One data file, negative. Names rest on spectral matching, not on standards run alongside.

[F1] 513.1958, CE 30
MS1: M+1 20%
# BIG PEAKS (>40%)
267.071 [C9H15O9-]	513.197 [precursor]
# MID-SIZE PEAKS (10-40%)
113.024 [C5H5O3-]	249.061 [C9H13O8-]
# SMALL PEAKS (<10%)
57.023	59.014 [C2H3O2-]	71.014 [C3H3O2-]	75.008 [C2H3O3-]	85.029 [C4H5O2-]	87.008 [C3H3O3-]	89.024 [C3H5O3-]	96.960	99.008 [C4H3O3-]	103.004 [C3H3O4-]	153.091 [C9H13O2-]	175.024 [C6H7O6-]	179.034 [C9H7O4-]	193.033	201.128 [C14H17O-]	219.138 [C14H19O2-]	245.118 [C15H17O3-]	263.128 [C15H19O4-]	268.074
Identity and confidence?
Likely formula C24H34O12 ([M-H]-, ion C24H33O12-). Estimated probability 0.99. Elutes at 185 s.
Possible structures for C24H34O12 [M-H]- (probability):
  CC(C=CC1(O)C(C)=CC(=O)CC1(C)C)=CC(=O)OCC(O)COC1OC(C(=O)O)C(O)C(O)C1O (in silico): 7%
  CC(C=CC1(O)C(C)=CC(=O)CC1(C)C)=CC(=O)OCC(CO)OC1OC(C(=O)O)C(O)C(O)C1O (in silico): 5%
  other: 88%

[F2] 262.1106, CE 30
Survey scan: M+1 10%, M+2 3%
# BIG PEAKS (>40%)
133.069 [C6H13OS- loss of C5H7NO3]
# MID-SIZE PEAKS (10-40%)
201.112 [C10H17O4- loss of CH3NS]
# SMALL PEAKS (<10%)
262.109 [precursor]
Best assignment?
Likely formula C11H21NO4S ([M-H]-, ion C11H20NO4S-). Likely class: Carboxylic acids and derivatives. Estimated probability 0.97. Elutes at 185 s.
Possible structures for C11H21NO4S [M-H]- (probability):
  2-acetamido-3-(6-hydroxyhexylsulfanyl)propanoic acid, CC(=O)NC(CSCCCCCCO)C(=O)O: 46%
  other: 54%

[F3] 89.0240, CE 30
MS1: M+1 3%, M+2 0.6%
# BIG PEAKS (>40%)
89.024 [precursor]
# MID-SIZE PEAKS (10-40%)
43.019 [C2H3O- loss of CH2O2]
# SMALL PEAKS (<10%)
41.003 [C2HO- loss of CH4O2]	60.993 [CHO3- loss of C2H4]	71.013 [C3H3O2- loss of H2O]
What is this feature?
The ion is C3H5O3-. Estimated probability 1.00. Elutes at 186 s.

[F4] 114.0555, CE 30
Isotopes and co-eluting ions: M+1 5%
# BIG PEAKS (>40%)
114.056 [precursor]
# SMALL PEAKS (<10%)
57.034 [C3H5O- loss of C2H3NO]	68.050 [C4H6N- loss of CH2O2]	68.995	71.014 [C3H3O2- loss of C2H5N]	71.050 [C4H7O- loss of HNCO]	85.029 [C4H5O2- loss of CH3N]
Annotation?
The ion is C5H8NO2-. Likely class: Carboxylic acids and derivatives. Estimated probability 1.00. Elutes at 187 s.

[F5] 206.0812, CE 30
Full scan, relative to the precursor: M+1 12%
# BIG PEAKS (>40%)
164.071 [C9H10NO2- loss of C2H2O]	206.081 [precursor]
# MID-SIZE PEAKS (10-40%)
58.030 [C2H4NO- loss of C9H8O2]	70.030 [C3H4NO- loss of C8H8O2]	91.055 [C7H7- from *Cc1ccccc1]	147.045 [C9H7O2- from *C(Cc1ccccc1)C(=O)O]
# SMALL PEAKS (<10%)
59.014	119.050	165.075	192.042
Best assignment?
Neutral formula C11H13NO3 ([M-H]-); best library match N-acetylphenylalanine, SMILES CC(=O)NC(Cc1ccccc1)C(=O)O. (Carboxylic acids and derivatives). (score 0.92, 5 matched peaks). Elutes at 188 s.

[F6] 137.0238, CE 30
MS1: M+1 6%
# BIG PEAKS (>40%)
93.034 [C6H5O- loss of CO2]	137.024 [precursor]
Annotation?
Likely formula C7H6O3 ([M-H]-, ion C7H5O3-). Estimated probability 0.99. Elutes at 188 s.
Possible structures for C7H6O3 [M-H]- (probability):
  Salicylic acid, O=C(O)c1ccccc1O: 26%
  4-Hydroxybenzoic acid, O=C(O)c1ccc(O)cc1: 18%
  O=C(O)C1=CC(=CO)C=C1: 5%
  other: 51%

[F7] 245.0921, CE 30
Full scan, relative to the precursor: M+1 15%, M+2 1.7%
# BIG PEAKS (>40%)
74.024 [C2H4NO2- glycinate]	116.035 [C4H6NO3- from *C(NC(C)=O)C(=O)O]	203.082 [C11H11N2O2- loss of C2H2O]	245.092 [precursor]
# MID-SIZE PEAKS (10-40%)
58.030 [C2H4NO- loss of C11H9NO2]	72.045 [C3H6NO- loss of C10H7NO2]	98.024 [C4H4NO2- loss of C9H9NO]	116.050 [C8H6N- from *c1c[nH]c2ccccc12]	201.102 [C12H13N2O- loss of CO2]
# SMALL PEAKS (<10%)
159.092 [C10H11N2- loss of C3H2O3]	204.085	209.117
Identity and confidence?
[M-H]- of N-Acetyltryptophan (C13H14N2O3); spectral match. CC(=O)NC(Cc1c[nH]c2ccccc12)C(=O)O. (Organic acids and derivatives > Carboxylic acids and derivatives). Elutes at 188 s.

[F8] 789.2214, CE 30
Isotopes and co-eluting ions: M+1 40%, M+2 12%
# BIG PEAKS (>40%)
152.011 [C7H4O4-•]	399.091 [C17H19O11-]	789.221 [precursor]
# SMALL PEAKS (<10%)
108.021 [C6H4O2-•]	109.029 [C6H5O2-]	134.037	151.040 [C8H7O3-]	153.018	165.055 [C9H9O3-]	179.034 [C9H7O4-]	193.050 [C10H9O4-]	195.065 [C10H11O4-]	285.061 [C12H13O8-]	400.094	417.102 [C17H21O12-]	592.141	593.147 [C27H29O15- loss of C10H12O4]	771.211 [C37H39O18- loss of H2O]
Identity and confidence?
Likely formula C37H42O19 ([M-H]-, ion C37H41O19-). Likely class: Lignan glycosides. Estimated probability 0.98. Elutes at 189 s.
Possible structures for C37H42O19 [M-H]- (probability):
  COc1cc(C(O)C(CO)Oc2ccc(C=CC(=O)OCC3(O)COC(OC4C(Oc5ccc(O)c(C(=O)O)c5)OCC(O)C4O)C3O)cc2OC)ccc1O: 47%
  COc1cc(C(O)C(CO)Oc2ccc(C=CC(=O)OCC3(O)COC(OC4C(Oc5ccc(C(=O)O)c(O)c5)OCC(O)C4O)C3O)cc2OC)ccc1O: 4%
  other: 49%

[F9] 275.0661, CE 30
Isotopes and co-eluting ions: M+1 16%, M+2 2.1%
# BIG PEAKS (>40%)
203.082 [C11H11N2O2- loss of C2O3]
# MID-SIZE PEAKS (10-40%)
59.014 [C2H3O2-]	116.050 [C8H6N- loss of C5H5NO5]
# SMALL PEAKS (<10%)
74.024 [C2H4NO2-]	159.092 [C10H11N2- loss of C3O5]	204.085
Annotation?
Likely formula C13H12N2O5 ([M-H]-, ion C13H11N2O5-). Likely class: Carboxylic acids and derivatives. Estimated probability 0.99. Elutes at 189 s.
Possible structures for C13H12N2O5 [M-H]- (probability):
  O=C(O)C(=O)NC(Cc1c[nH]c2ccccc12)C(=O)O (in silico): 19%
  other: 81%

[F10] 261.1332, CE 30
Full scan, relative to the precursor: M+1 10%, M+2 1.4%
# BIG PEAKS (>40%)
243.123 [C12H19O5- loss of H2O]	261.134 [precursor]
# MID-SIZE PEAKS (10-40%)
133.069	171.102 [C9H15O3- loss of C3H6O3]	181.123 [C11H17O2- loss of CH4O4]	197.117 [C11H17O3- loss of CH2O2 + H2O]
# SMALL PEAKS (<10%)
71.014 [C3H3O2- loss of C9H18O4]	74.024	113.061 [C6H9O2- loss of C6H12O4]	116.035	125.097 [C8H13O- loss of C4H8O5]	132.045	172.106	187.097 [C9H15O4- loss of C3H6O2]	199.133 [C11H19O3- loss of CH2O3]	201.112 [C10H17O4- loss of C2H4O2]	225.112 [C12H17O4- loss of 2 H2O]	244.126
Identity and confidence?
Likely formula C12H22O6 ([M-H]-, ion C12H21O6-). Estimated probability 1.00. Elutes at 189 s.
Possible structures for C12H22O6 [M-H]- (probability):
  O=C(O)CCCCCCCC(O)CC(O)C(=O)O (in silico): 13%
  other: 87%

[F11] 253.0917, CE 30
# BIG PEAKS (>40%)
59.014 [C2H3O2- loss of C7H14O6]	87.008 [C3H3O3- loss of C6H14O5]	103.003 [C3H3O4- loss of C6H14O4]	121.029 [C7H5O2- loss of C2H12O6]
# MID-SIZE PEAKS (10-40%)
130.998 [C4H3O5- loss of C5H14O3]
Best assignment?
The ion is C9H17O8-. Estimated probability 0.99. Elutes at 190 s.
Possible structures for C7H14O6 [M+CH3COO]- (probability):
  Quebrachitol, COC1C(O)C(O)C(O)C(O)C1O: 10%
  Methyl beta-galactoside, COC1OC(CO)C(O)C(O)C1O: 4%
  other: 86%

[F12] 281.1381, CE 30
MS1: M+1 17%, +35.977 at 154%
# BIG PEAKS (>40%)
239.128 [C13H19O4- loss of C2H2O]
# MID-SIZE PEAKS (10-40%)
59.014 [C2H3O2-]
# SMALL PEAKS (<10%)
57.034 [C3H5O-]	119.086 [C9H11- loss of C6H10O5]	137.097 [C9H13O- loss of C6H8O4]	177.128 [C12H17O- loss of C3H4O4]	221.117 [C13H17O3- loss of C2H4O2]	240.131	281.138 [precursor]
Best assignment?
The ion is C15H21O5-. Estimated probability 1.00. Elutes at 190 s.

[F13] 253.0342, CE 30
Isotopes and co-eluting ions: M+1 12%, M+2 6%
# BIG PEAKS (>40%)
59.014 [C2H3O2- loss of C9H6O5]	87.008 [C3H3O3- loss of C8H6O4]	103.003 [C3H3O4- loss of C8H6O3]	121.029 [C7H5O2- loss of C4H4O5]
# MID-SIZE PEAKS (10-40%)
130.998 [C4H3O5- loss of C7H6O2]
Annotation?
The ion is C11H9O7-. Likely class: Benzene and substituted derivatives. Estimated probability 1.00. Elutes at 191 s.

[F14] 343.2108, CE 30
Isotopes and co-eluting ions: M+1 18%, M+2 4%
# BIG PEAKS (>40%)
343.211 [precursor]
# MID-SIZE PEAKS (10-40%)
171.102 [C9H15O3- loss of C9H16O3]	211.133 [C12H19O3- loss of C6H12O3]	221.117	229.143 [C12H21O4- loss of C6H10O2]	239.128 [C13H19O4- loss of C5H12O2]
# SMALL PEAKS (<10%)
57.034 [C3H5O-]	59.014 [C2H3O2-]	75.008 [C2H3O3-]	85.029 [C4H5O2-]	95.050 [C6H7O-]	121.029 [C7H5O2-]	177.128 [C12H17O- loss of C6H14O5]	183.138 [C11H19O2- loss of C7H12O4]	185.117 [C10H17O3- loss of C8H14O3]	199.133 [C11H19O3- loss of C7H12O3]	209.117 [C12H17O3- loss of C6H14O3]	225.107	249.150	263.164 [C16H23O3- loss of C2H8O3]	269.081	284.104	289.180 [C18H25O3- loss of 3 H2O]	307.191 [C18H27O4- loss of 2 H2O]	311.091	325.201 [C18H29O5- loss of H2O]	327.119	328.091
Identity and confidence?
The ion is C18H31O6-. Likely class: Fatty Acyls. Estimated probability 1.00. Elutes at 191 s.

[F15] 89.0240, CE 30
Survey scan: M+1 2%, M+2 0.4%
# BIG PEAKS (>40%)
89.024 [precursor]
# MID-SIZE PEAKS (10-40%)
43.019 [C2H3O- loss of CH2O2]
# SMALL PEAKS (<10%)
41.003 [C2HO- loss of CH4O2]	60.993 [CHO3- loss of C2H4]	71.013 [C3H3O2- loss of H2O]
Annotation?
The ion is C3H5O3-. Estimated probability 1.00. Elutes at 193 s.

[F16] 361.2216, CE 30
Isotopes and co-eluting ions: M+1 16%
# BIG PEAKS (>40%)
361.221 [precursor]
# MID-SIZE PEAKS (10-40%)
201.112 [C10H17O4- loss of C8H16O3]	229.144 [C12H21O4- loss of C6H12O3]
# SMALL PEAKS (<10%)
59.014 [C2H3O2-]	73.029 [C3H5O2-]	83.050 [C5H7O-]	87.045 [C4H7O2-]	95.050 [C6H7O-]	113.060 [C6H9O2-]	151.003	171.102 [C9H15O3- loss of C9H18O4]	172.106	185.117 [C10H17O3- loss of C8H16O4]	202.115	209.117	211.133 [C12H19O3- loss of C6H14O4]	215.129 [C11H19O4- loss of C7H14O3]	230.147	237.149	243.122 [C12H19O5- loss of C6H14O2]	255.159 [C14H23O4- loss of C4H10O3]	259.153 [C13H23O5- loss of C5H10O2]	273.170 [C14H25O5- loss of C4H8O2]	301.200 [C16H29O5- loss of C2H4O2]	325.201 [C18H29O5- loss of 2 H2O]	329.030	330.034	343.211 [C18H31O6- loss of H2O]
What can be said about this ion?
Likely formula C18H34O7 ([M-H]-, ion C18H33O7-). Estimated probability 0.99. Elutes at 193 s.

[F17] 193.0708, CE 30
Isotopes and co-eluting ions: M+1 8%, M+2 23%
# BIG PEAKS (>40%)
73.029 [C3H5O2- loss of C4H8O4]	101.024 [C4H5O3- loss of C3H8O3]	161.045 [C6H9O5- loss of CH4O]	193.070 [precursor]
# MID-SIZE PEAKS (10-40%)
59.014 [C2H3O2- loss of C5H10O4]	71.014 [C3H3O2- loss of C4H10O4]	83.014 [C4H3O2- loss of C3H10O4]	85.029 [C4H5O2- loss of C3H8O4]	87.008 [C3H3O3- loss of C4H10O3]	97.029 [C5H5O2- loss of C2H8O4]	99.008 [C4H3O3- loss of C3H10O3]	125.024 [C6H5O3- loss of CH8O3]	134.037	141.019 [C6H5O4- loss of CH8O2]	155.034
# SMALL PEAKS (<10%)
44.998	57.034 [C3H5O- loss of C4H8O5]	69.034 [C4H5O- loss of C3H8O5]	81.034 [C5H5O- loss of C2H8O5]	91.055	113.024 [C5H5O3- loss of C2H8O3]	162.048	178.027
Best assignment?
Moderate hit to Quebrachitol, COC1C(O)C(O)C(O)C(O)C1O; C7H14O6 as [M-H]-. The formula is firmer than the structure. (Organic oxygen compounds > Organooxygen compounds). Elutes at 193 s.

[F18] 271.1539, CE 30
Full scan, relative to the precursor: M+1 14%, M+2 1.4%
# BIG PEAKS (>40%)
271.154 [precursor]
# MID-SIZE PEAKS (10-40%)
59.014 [C2H3O2-]	111.081 [C7H11O- loss of C7H12O4]	139.076 [C8H11O2- loss of C6H12O3]	153.092 [C9H13O2- loss of C5H10O3]	155.071 [C8H11O3- loss of C6H12O2]	173.133 [C13H17- loss of CH6O5]	183.102 [C10H15O3- loss of C4H8O2]	195.102 [C11H15O3- loss of C3H8O2]	253.143 [C14H21O4- loss of H2O]
# SMALL PEAKS (<10%)
57.034 [C3H5O-]	58.006	69.034 [C4H5O-]	71.050 [C4H7O-]	87.045 [C4H7O2- loss of C10H16O3]	97.065 [C6H9O- loss of C8H14O4]	113.060 [C6H9O2- loss of C8H14O3]	121.065 [C8H9O- loss of C6H14O4]	127.076 [C7H11O2- loss of C7H12O3]	135.081 [C9H11O- loss of C5H12O4]	137.060 [C8H9O2- loss of C6H14O3]	141.055 [C7H9O3- loss of C7H14O2]	143.070 [C7H11O3- loss of C7H12O2]	151.112 [C10H15O- loss of C4H8O4]	167.107 [C10H15O2- loss of C4H8O3]	177.092 [C11H13O2- loss of C3H10O3]	191.144 [C13H19O- loss of CH4O4]	235.134 [C14H19O3- loss of 2 H2O]
What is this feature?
The ion is C14H23O5-. Estimated probability 1.00. Elutes at 194 s.

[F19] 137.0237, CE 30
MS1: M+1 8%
# BIG PEAKS (>40%)
93.034 [C6H5O- loss of CO2]	137.024 [precursor]
Annotation?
Likely formula C7H6O3 ([M-H]-, ion C7H5O3-). Estimated probability 0.99. Elutes at 194 s.
Possible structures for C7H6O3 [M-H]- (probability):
  Salicylic acid, O=C(O)c1ccccc1O: 26%
  4-Hydroxybenzoic acid, O=C(O)c1ccc(O)cc1: 18%
  O=C(O)C1=CC(=CO)C=C1: 5%
  other: 51%

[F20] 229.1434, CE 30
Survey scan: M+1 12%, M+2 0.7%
# BIG PEAKS (>40%)
229.143 [precursor]
# SMALL PEAKS (<10%)
57.034 [C3H5O- loss of C9H16O3]	59.014 [C2H3O2- loss of C10H18O2]	125.097 [C8H13O- loss of C4H8O3]	127.112 [C8H15O- loss of C4H6O3]	130.087	155.143 [C10H19O- loss of C2H2O3]	167.143 [C11H19O- loss of CH2O3]	171.102 [C9H15O3- loss of C3H6O]	183.139 [C11H19O2- loss of CH2O2]	185.072	185.117 [C10H17O3- loss of C2H4O]	193.122 [C12H17O2- loss of 2 H2O]	209.117	211.133 [C12H19O3- loss of H2O]	212.136
Which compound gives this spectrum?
The ion is C12H21O4-. Estimated probability 1.00. Elutes at 195 s.

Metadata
Organism: Medicago sativa (alfalfa silage)
Instrument: Thermo Orbitrap Exploris 120
Material: alfalfa silage
Treatment: no inoculation (water spray control)
Method: negative mode
This injection: sample source: CK Silage; factor: No inoculation; chromatography: Reversed phase; Phenomenex Kinetex HILIC (50 x 2.1 mm, 2.6 μm)
Data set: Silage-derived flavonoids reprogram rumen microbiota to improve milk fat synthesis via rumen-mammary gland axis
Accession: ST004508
